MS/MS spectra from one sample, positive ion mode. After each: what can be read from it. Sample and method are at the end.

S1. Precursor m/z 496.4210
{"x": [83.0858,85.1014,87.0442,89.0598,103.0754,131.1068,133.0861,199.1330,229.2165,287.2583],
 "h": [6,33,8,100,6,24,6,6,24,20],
 "ann": ["C6H11+","C6H13+","C4H7O2+","","C5H11O2+","C7H15O2+","","C11H19O3+","C14H29O2+",""]}
Result: C26H58NO7+; most likely C26H54O7 as [M+NH4]+. No structure assigned. Likely class: Organooxygen compounds. Estimated probability 0.98. RT = 11.2 min

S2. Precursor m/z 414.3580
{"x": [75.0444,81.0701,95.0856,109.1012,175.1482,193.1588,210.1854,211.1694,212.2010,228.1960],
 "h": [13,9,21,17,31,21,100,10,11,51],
 "ann": ["C3H7O2+","C6H9+","C7H11+","C8H13+","C13H19+","C13H21O+","C13H24NO+","C13H23O2+","C13H26NO+","C13H26NO2+"]}
Result: Tentative composition C24H48NO4+. Estimated probability 0.85. RT = 11.3 min

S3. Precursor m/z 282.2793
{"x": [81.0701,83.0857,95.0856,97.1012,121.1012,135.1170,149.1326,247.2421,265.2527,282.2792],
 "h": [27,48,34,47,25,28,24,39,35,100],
 "ann": ["C6H9+","C6H11+","C7H11+","C7H13+","C9H13+","C10H15+","C11H17+","C18H31+","C18H33O+","precursor"]}
Result: The ion is C18H36NO+. Estimated probability 1.00. RT = 11.3 min

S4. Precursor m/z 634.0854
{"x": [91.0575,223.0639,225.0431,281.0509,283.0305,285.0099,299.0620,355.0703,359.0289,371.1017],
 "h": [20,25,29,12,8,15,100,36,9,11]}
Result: No confident match or formula. RT = 11.3 min

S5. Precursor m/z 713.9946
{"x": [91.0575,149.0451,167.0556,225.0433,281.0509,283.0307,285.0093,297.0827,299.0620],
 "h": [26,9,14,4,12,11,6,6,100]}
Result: No annotation. RT = 11.3 min

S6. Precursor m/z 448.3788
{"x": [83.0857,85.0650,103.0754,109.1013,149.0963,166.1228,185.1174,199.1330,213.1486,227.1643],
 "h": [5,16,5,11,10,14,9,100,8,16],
 "ann": ["C6H11+","C5H9O+","C5H11O2+","C8H13+","C10H13O+","C10H16NO+","C10H17O3+","C11H19O3+","C12H21O3+","C13H23O3+"]}
Result: The ion is C28H50NO3+. Estimated probability 0.91. RT = 11.3 min

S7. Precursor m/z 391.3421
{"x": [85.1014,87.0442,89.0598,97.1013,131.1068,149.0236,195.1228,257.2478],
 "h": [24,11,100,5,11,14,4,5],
 "ann": ["C6H13+","C4H7O2+","","C7H13+","C7H15O2+","","C8H19O5+","C16H33O2+"]}
Result: C22H47O5+; most likely C22H46O5 as [M+H]+. No structure assigned. Likely class: Organooxygen compounds. Estimated probability 0.98. RT = 11.4 min.
Possible structures for C22H46O5 [M+H]+ (probability): CCCCCCCCCCCCOCCOCCOCC(C)OCC(C)O (in silico) (0.13) | CCCCCCCCCCCCOCC(C)OCC(C)OCCOCCO (0.11) | something else (0.76)

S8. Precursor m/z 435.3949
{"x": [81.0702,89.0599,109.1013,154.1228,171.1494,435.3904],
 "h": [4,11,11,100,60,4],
 "ann": ["C6H9+","","C8H13+","C9H16NO+","C9H19N2O+","precursor"]}
Result: The ion is C27H51N2O2+. Estimated probability 1.00. RT = 11.4 min

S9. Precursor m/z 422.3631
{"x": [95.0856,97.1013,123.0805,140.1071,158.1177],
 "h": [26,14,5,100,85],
 "ann": ["C7H11+","C7H13+","C8H11O+","C8H14NO+","C8H16NO2+"]}
Result: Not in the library, but it fragments like FA 18:1 amide of gamma-aminobutyric acid offset by +54.0470 = +C4H6. Likely C26H47NO3, observed as [M+H]+. The scaffold is a hypothesis. RT = 11.4 min

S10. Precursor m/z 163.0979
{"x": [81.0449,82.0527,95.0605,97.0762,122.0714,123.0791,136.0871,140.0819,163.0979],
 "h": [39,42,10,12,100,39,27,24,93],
 "ann": ["C4H5N2+","","C5H7N2+","C5H9N2+","C6H8N3+","C6H9N3+•","C7H10N3+","","precursor"]}
Result: The ion is C8H11N4+. Estimated probability 1.00. RT = 11.4 min

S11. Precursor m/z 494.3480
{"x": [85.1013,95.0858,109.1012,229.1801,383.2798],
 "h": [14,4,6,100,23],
 "ann": ["C6H13+","C7H11+","C8H13+","C13H25O3+","C22H39O5+"]}
Result: Level 4: C28H48NO6+. RT = 11.5 min

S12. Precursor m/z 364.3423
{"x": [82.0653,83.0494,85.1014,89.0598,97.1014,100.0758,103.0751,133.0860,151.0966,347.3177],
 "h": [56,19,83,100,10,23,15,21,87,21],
 "ann": ["","C5H7O+","C6H13+","","C7H13+","","C5H11O2+","","C6H15O4+",""]}
Result: The ion is C20H46NO4+. Likely class: Organooxygen compounds. Estimated probability 1.00. RT = 11.5 min

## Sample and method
Source given for the study: environmental samples
Acquired on: Q Exactive
Study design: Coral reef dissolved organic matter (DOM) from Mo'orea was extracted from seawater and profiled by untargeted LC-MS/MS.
Setting: coral reef, Mo'orea
Method: Q Exactive LC-MS/MS, PPL extract
Material: seawater DOM (PPL extract)
Dataset: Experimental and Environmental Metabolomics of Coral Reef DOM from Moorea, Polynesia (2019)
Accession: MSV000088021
